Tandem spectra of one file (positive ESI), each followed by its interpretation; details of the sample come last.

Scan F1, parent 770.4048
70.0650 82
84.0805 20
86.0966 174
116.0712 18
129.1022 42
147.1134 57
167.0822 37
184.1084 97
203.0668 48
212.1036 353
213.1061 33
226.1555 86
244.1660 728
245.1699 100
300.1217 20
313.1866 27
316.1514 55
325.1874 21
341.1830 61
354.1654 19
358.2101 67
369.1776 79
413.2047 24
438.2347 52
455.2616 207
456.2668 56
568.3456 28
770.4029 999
Likely formula C33H55N9O12 ([M+H]+, ion C33H56N9O12+). Class: Peptidomimetics. Retention time: 72 s.
Chance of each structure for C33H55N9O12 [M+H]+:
- CCC(C)C(NC(=O)C(CC(=O)O)NC(=O)C(N)CO)C(=O)N1CCCC1C(=O)NC(CC(N)=O)C(=O)N1CCCC1C(=O)NC(CCCCN)C(=O)O (in silico) 0.06
- CC(C)CC(NC(=O)C(CC(=O)O)NC(=O)C(N)CO)C(=O)N1CCCC1C(=O)NC(CC(N)=O)C(=O)N1CCCC1C(=O)NC(CCCCN)C(=O)O (in silico) 0.04
- something else 0.90
Peak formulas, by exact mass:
- 70.0650 C4H8N+
- 86.0966 C5H12N+
- 129.1022 C6H13N2O+
- 147.1134 C6H15N2O2+
- 167.0822 C8H11N2O2+
- 184.1084 C8H14N3O2+
- 212.1036 C9H14N3O3+
- 226.1555 C11H20N3O2+
- 244.1660 C11H22N3O3+
- 770.4029 C33H56N9O12+ precursor

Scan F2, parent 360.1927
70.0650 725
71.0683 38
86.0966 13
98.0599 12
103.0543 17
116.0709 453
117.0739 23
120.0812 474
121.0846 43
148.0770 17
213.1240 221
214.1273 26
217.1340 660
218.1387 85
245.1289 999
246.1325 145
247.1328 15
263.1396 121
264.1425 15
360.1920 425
Composition C19H26N3O4+; not identified further. Class: Polypeptides. May be an in-source fragment. Retention time: 94 s.
Peak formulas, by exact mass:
- 70.0650 C4H8N+
- 116.0709 C5H10NO2+
- 120.0812 C8H10N+
- 213.1240 C10H17N2O3+
- 217.1340 C13H17N2O+
- 245.1289 C14H17N2O2+
- 263.1396 C14H19N2O3+ loss of C5H7NO
- 360.1920 C19H26N3O4+ precursor

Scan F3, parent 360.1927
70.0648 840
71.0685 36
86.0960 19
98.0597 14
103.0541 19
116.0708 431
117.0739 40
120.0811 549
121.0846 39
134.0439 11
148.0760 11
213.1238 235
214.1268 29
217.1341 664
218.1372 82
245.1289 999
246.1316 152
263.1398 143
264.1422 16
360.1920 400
Composition C19H26N3O4+; not identified further. May be an in-source fragment. Retention time: 137 s.
Peak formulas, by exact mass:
- 70.0648 C4H8N+
- 116.0708 C5H10NO2+
- 120.0811 C8H10N+
- 213.1238 C10H17N2O3+
- 217.1341 C13H17N2O+
- 245.1289 C14H17N2O2+
- 263.1398 C14H19N2O3+ loss of C5H7NO
- 360.1920 C19H26N3O4+ precursor

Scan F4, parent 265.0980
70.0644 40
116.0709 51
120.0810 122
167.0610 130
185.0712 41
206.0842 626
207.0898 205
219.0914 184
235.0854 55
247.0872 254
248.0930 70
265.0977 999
Likely formula C16H12N2O2 ([M+H]+, ion C16H13N2O2+). Retention time: 311 s.
Chance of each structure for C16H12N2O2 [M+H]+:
- Perlolyrine, OCc1ccc(-c2nccc3c2[nH]c2ccccc23)o1 0.43
- something else 0.57
Peak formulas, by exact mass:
- 167.0610 C11H7N2+ loss of C5H6O2
- 185.0712 C11H9N2O+ loss of C5H4O
- 206.0842 C14H10N2+•
- 219.0914 C15H11N2+ loss of CH2O2
- 235.0854 C15H11N2O+ loss of CH2O
- 247.0872 C16H11N2O+ loss of H2O
- 265.0977 C16H13N2O2+ precursor

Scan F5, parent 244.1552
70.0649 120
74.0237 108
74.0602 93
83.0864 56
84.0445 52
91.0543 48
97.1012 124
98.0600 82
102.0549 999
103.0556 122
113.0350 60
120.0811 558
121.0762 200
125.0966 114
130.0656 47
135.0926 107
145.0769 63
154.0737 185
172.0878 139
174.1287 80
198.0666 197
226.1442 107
Composition C12H22NO4+; not identified further. Retention time: 319 s.
Peak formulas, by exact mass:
- 70.0649 C4H8N+
- 74.0237 C2H4NO2+
- 74.0602 C3H8NO+
- 83.0864 C6H11+
- 84.0445 C4H6NO+
- 91.0543 C7H7+
- 97.1012 C7H13+
- 98.0600 C5H8NO+
- 102.0549 C4H8NO2+
- 120.0811 C8H10N+
- 125.0966 C8H13O+
- 130.0656 C9H8N+
- 172.0878 C12H12O+•
- 226.1442 C12H20NO3+ loss of H2O

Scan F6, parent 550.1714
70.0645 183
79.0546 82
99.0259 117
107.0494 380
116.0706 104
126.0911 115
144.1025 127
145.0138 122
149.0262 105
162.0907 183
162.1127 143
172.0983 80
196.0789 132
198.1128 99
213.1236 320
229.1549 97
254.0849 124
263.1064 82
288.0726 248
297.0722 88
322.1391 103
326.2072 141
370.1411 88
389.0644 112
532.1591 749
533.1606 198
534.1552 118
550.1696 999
Likely formula C22H35N3O7S3 ([M+H]+, ion C22H36N3O7S3+). Retention time: 340 s.
Peak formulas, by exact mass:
- 70.0645 C4H8N+
- 79.0546 C6H7+
- 99.0259 C5H7S+
- 107.0494 C7H7O+
- 116.0706 C5H10NO2+
- 126.0911 C7H12NO+
- 144.1025 C7H14NO2+
- 149.0262 C5H9O3S+
- 162.0907 C10H12NO+
- 162.1127 C7H16NO3+
- 172.0983 C11H12N2+•
- 196.0789 C10H14NOS+
- 198.1128 C10H16NO3+
- 213.1236 C10H17N2O3+
- 229.1549 C11H21N2O3+
- 254.0849 C12H16NO3S+
- 288.0726 C12H18NO3S2+
- 389.0644 C15H21N2O4S3+
- 532.1591 C22H34N3O6S3+ loss of H2O
- 534.1552 C22H34N2O7S3+•
- 550.1696 C22H36N3O7S3+ precursor

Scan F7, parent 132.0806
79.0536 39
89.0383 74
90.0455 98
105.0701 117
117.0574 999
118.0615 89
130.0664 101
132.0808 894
Composition C9H10N+; not identified further. Retention time: 400 s.
Peak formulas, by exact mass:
- 89.0383 C7H5+ loss of C2H5N
- 105.0701 C8H9+ loss of HCN
- 117.0574 C8H7N+•
- 132.0808 C9H10N+ precursor

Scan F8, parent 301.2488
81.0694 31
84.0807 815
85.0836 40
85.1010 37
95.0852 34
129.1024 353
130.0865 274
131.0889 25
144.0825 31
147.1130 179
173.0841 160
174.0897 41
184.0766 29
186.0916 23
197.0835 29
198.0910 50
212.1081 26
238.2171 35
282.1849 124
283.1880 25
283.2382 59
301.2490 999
Lys-C10:0, CCCCCCCCCC(=O)NC(CCCCN)C(=O)O or a close isomer (C16H32N2O3, [M+H]+). Retention time: 431 s.
Chance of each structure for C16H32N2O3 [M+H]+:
- Lys-C10:0, CCCCCCCCCC(=O)NC(CCCCN)C(=O)O 0.32
- something else 0.68
Peak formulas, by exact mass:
- 84.0807 C5H10N+
- 85.1010 C6H13+
- 95.0852 C7H11+
- 129.1024 C6H13N2O+
- 130.0865 C6H12NO2+
- 147.1130 C6H15N2O2+
- 238.2171 C15H28NO+ loss of CH5NO2
- 283.2382 C16H31N2O2+ loss of H2O
- 301.2490 C16H33N2O3+ precursor

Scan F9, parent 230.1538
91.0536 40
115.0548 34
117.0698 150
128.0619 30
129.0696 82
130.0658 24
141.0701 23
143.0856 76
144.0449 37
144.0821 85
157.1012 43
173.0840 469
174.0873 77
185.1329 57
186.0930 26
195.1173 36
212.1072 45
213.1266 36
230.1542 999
Likely formula C15H19NO ([M+H]+, ion C15H20NO+). Retention time: 473 s.
Peak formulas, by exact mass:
- 91.0536 C7H7+
- 115.0548 C9H7+
- 117.0698 C9H9+
- 129.0696 C10H9+
- 130.0658 C9H8N+
- 141.0701 C11H9+ loss of C4H11NO
- 143.0856 C11H11+ loss of C4H9NO
- 144.0449 C9H6NO+ loss of C6H14
- 157.1012 C12H13+ loss of C3H7NO
- 173.0840 C11H11NO+•
- 185.1329 C14H17+ loss of CH3NO
- 195.1173 C15H15+ loss of H2O + NH3
- 213.1266 C15H17O+ loss of NH3
- 230.1542 C15H20NO+ precursor

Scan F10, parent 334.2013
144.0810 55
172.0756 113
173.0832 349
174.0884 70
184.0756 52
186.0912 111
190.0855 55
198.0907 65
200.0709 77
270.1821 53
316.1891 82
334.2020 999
Likely formula C19H27NO4 ([M+H]+, ion C19H28NO4+). Retention time: 482 s.
Peak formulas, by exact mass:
- 144.0810 C10H10N+
- 172.0756 C11H10NO+
- 173.0832 C11H11NO+•
- 186.0912 C12H12NO+
- 190.0855 C11H12NO2+
- 316.1891 C19H26NO3+ loss of H2O
- 334.2020 C19H28NO4+ precursor

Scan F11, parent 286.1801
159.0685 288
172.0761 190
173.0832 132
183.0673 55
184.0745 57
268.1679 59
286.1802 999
Likely formula C18H23NO2 ([M+H]+, ion C18H24NO2+). Retention time: 492 s.
Chance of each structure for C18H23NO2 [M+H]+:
- CCCCCCC(=O)CCc1cc(=O)c2ccccc2[nH]1 (in silico) 0.15
- 3-methyl-2-octanoyl-1H-quinolin-4-one, CCCCCCCC(=O)c1[nH]c2ccccc2c(=O)c1C 0.06
- CC(=O)CCCCCCCc1cc(=O)c2ccccc2[nH]1 0.03
- something else 0.76
Peak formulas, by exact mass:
- 159.0685 C10H9NO+•
- 172.0761 C11H10NO+
- 173.0832 C11H11NO+•
- 183.0673 C12H9NO+•
- 184.0745 C12H10NO+
- 268.1679 C18H22NO+ loss of H2O
- 286.1802 C18H24NO2+ precursor

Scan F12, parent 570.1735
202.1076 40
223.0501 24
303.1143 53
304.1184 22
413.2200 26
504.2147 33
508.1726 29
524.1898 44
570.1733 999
Likely formula C23H37N3O6S3 ([M+Na]+, ion C23H37N3NaO6S3+). Class: Peptidomimetics. This ion alone may not settle the call. Retention time: 492 s.
Peak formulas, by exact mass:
- 202.1076 C9H16NO4+
- 413.2200 C22H37O3S2+
- 504.2147 C23H35N3NaO6S+ loss of H2S2
- 508.1726 C22H35N3NaO3S3+ loss of CH2O3
- 524.1898 C22H35N3NaO6S2+ loss of CH2S
- 570.1733 C23H37N3NaO6S3+ precursor

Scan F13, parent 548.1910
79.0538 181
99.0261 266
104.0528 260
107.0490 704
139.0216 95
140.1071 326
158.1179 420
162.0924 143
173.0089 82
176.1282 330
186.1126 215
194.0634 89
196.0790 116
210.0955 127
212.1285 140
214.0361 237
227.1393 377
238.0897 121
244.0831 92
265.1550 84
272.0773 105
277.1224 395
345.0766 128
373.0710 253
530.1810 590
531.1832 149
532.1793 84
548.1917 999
Likely formula C23H37N3O6S3 ([M+H]+, ion C23H38N3O6S3+). Retention time: 493 s.
Peak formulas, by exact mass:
- 79.0538 C6H7+
- 99.0261 C5H7S+
- 104.0528 C4H10NS+
- 107.0490 C7H7O+
- 139.0216 C7H7OS+
- 140.1071 C8H14NO+
- 158.1179 C8H16NO2+
- 162.0924 C10H12NO+
- 176.1282 C8H18NO3+
- 186.1126 C9H16NO3+
- 194.0634 C10H12NOS+
- 196.0790 C10H14NOS+
- 210.0955 C11H16NOS+
- 212.1285 C11H18NO3+
- 227.1393 C11H19N2O3+
- 238.0897 C12H16NO2S+
- 265.1550 C14H21N2O3+
- 272.0773 C12H18NO2S2+
- 345.0766 C14H21N2O2S3+
- 373.0710 C15H21N2O3S3+
- 530.1810 C23H36N3O5S3+ loss of H2O
- 548.1917 C23H38N3O6S3+ precursor

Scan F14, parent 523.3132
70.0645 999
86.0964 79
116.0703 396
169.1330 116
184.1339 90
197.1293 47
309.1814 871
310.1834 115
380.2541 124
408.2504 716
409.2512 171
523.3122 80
Likely formula C26H42N4O7 ([M+H]+, ion C26H43N4O7+). Retention time: 495 s.
Peak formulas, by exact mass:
- 70.0645 C4H8N+
- 86.0964 C5H12N+
- 116.0703 C5H10NO2+
- 169.1330 C9H17N2O+
- 184.1339 C10H18NO2+
- 197.1293 C10H17N2O2+
- 309.1814 C16H25N2O4+
- 380.2541 C20H34N3O4+
- 408.2504 C21H34N3O5+
- 523.3122 C26H43N4O7+ precursor

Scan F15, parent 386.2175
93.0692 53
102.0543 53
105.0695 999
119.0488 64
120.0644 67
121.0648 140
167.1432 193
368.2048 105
Tentative composition C19H32NO7+. Retention time: 540 s.
Peak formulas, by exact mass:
- 93.0692 C7H9+
- 102.0543 C4H8NO2+
- 105.0695 C8H9+
- 119.0488 C8H7O+
- 120.0644 C4H10NO3+
- 121.0648 C8H9O+
- 167.1432 C11H19O+
- 368.2048 C19H30NO6+ loss of H2O

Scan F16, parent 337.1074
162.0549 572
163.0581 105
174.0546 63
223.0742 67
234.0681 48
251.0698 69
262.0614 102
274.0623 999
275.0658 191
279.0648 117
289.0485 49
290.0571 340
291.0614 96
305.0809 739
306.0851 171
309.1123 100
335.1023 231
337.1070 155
Composition C20H17O5+; not identified further. Retention time: 551 s.
Peak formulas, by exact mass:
- 223.0742 C15H11O2+
- 251.0698 C16H11O3+ loss of C4H6O2
- 262.0614 C17H10O3+•
- 274.0623 C18H10O3+•
- 279.0648 C17H11O4+ loss of C3H6O
- 290.0571 C18H10O4+•
- 305.0809 C19H13O4+ loss of CH4O
- 309.1123 C19H17O4+ loss of CO

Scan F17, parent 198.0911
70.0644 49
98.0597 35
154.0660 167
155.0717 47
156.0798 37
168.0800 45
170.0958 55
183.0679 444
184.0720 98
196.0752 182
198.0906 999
Composition C13H12NO+; not identified further. Retention time: 656 s.
Peak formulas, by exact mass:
- 98.0597 C5H8NO+
- 154.0660 C11H8N+ loss of C2H4O
- 156.0798 C11H10N+ loss of C2H2O
- 168.0800 C12H10N+ loss of CH2O
- 170.0958 C12H12N+ loss of CO
- 183.0679 C12H9NO+•
- 198.0906 C13H12NO+ precursor

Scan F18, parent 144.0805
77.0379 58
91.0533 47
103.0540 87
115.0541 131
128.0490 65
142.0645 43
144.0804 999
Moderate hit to 2-Methylquinoline, c1cccc2ccc(C)nc12; C10H9N as [M+H]+. The formula is firmer than the structure. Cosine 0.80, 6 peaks. Retention time: 659 s.
Peak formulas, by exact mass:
- 77.0379 C6H5+ loss of C4H5N
- 91.0533 C7H7+ loss of C3H3N
- 103.0540 C8H7+ loss of C2H3N
- 115.0541 C9H7+ loss of CH3N
- 128.0490 C9H6N+ loss of CH4
- 144.0804 C10H10N+ precursor

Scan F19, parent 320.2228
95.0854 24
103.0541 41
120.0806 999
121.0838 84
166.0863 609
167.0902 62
Likely formula C19H29NO3 ([M+H]+, ion C19H30NO3+). Retention time: 693 s.
Chance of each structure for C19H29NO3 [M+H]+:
- Phe-C10:0, CCCCCCCCCC(=O)NC(Cc1ccccc1)C(=O)O 0.30
- something else 0.70
Peak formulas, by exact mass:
- 103.0541 C8H7+
- 120.0806 C8H10N+
- 166.0863 C9H12NO2+

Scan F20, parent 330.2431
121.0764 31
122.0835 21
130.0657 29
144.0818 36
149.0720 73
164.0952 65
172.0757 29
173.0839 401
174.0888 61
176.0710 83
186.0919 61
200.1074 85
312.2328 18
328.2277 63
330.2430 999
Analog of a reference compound (CCCCCCCCCc1c(C)c(O)c2ccccc2[n+]1[O-]); mass difference +28.0313, +C2H4. Ion C21H32NO2+, neutral C21H31NO2. The link is tentative. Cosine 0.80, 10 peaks. Retention time: 785 s.
Peak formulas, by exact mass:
- 130.0657 C9H8N+
- 144.0818 C10H10N+
- 172.0757 C11H10NO+
- 173.0839 C11H11NO+•
- 176.0710 C10H10NO2+
- 186.0919 C12H12NO+
- 200.1074 C13H14NO+
- 312.2328 C21H30NO+ loss of H2O
- 330.2430 C21H32NO2+ precursor

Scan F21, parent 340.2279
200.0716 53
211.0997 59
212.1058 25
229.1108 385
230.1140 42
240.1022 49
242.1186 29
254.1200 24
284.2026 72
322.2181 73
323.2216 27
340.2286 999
Likely formula C22H29NO2 ([M+H]+, ion C22H30NO2+). Retention time: 839 s.
Peak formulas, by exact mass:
- 200.0716 C12H10NO2+
- 211.0997 C14H13NO+•
- 229.1108 C14H15NO2+•
- 240.1022 C15H14NO2+
- 242.1186 C15H16NO2+ loss of C7H14
- 284.2026 C19H26NO+ loss of C3H4O
- 322.2181 C22H28NO+ loss of H2O
- 340.2286 C22H30NO2+ precursor

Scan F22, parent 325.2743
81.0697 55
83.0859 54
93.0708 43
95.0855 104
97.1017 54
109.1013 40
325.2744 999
Composition C20H37O3+; not identified further. Retention time: 854 s.
Peak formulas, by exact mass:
- 81.0697 C6H9+
- 83.0859 C6H11+
- 93.0708 C7H9+
- 95.0855 C7H11+
- 97.1017 C7H13+
- 109.1013 C8H13+
- 325.2744 C20H37O3+ precursor

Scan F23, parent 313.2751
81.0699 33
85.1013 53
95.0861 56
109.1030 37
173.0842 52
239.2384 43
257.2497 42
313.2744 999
Composition C19H37O3+; not identified further. Retention time: 869 s.
Peak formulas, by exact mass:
- 81.0699 C6H9+
- 85.1013 C6H13+
- 95.0861 C7H11+
- 239.2384 C16H31O+ loss of C3H6O2
- 313.2744 C19H37O3+ precursor

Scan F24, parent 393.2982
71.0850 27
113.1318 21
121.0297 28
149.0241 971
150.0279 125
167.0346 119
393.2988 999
Composition C24H41O4+; not identified further. May be an in-source fragment. Retention time: 1070 s.
Peak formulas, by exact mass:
- 149.0241 C8H5O3+
- 167.0346 C8H7O4+
- 393.2988 C24H41O4+ precursor

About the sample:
Source: Burkholderia thailandensis
MS platform: impact II
Sample: material: bacterial culture extract
Tags: microbeMAAST, Burkholderia, Virbrio
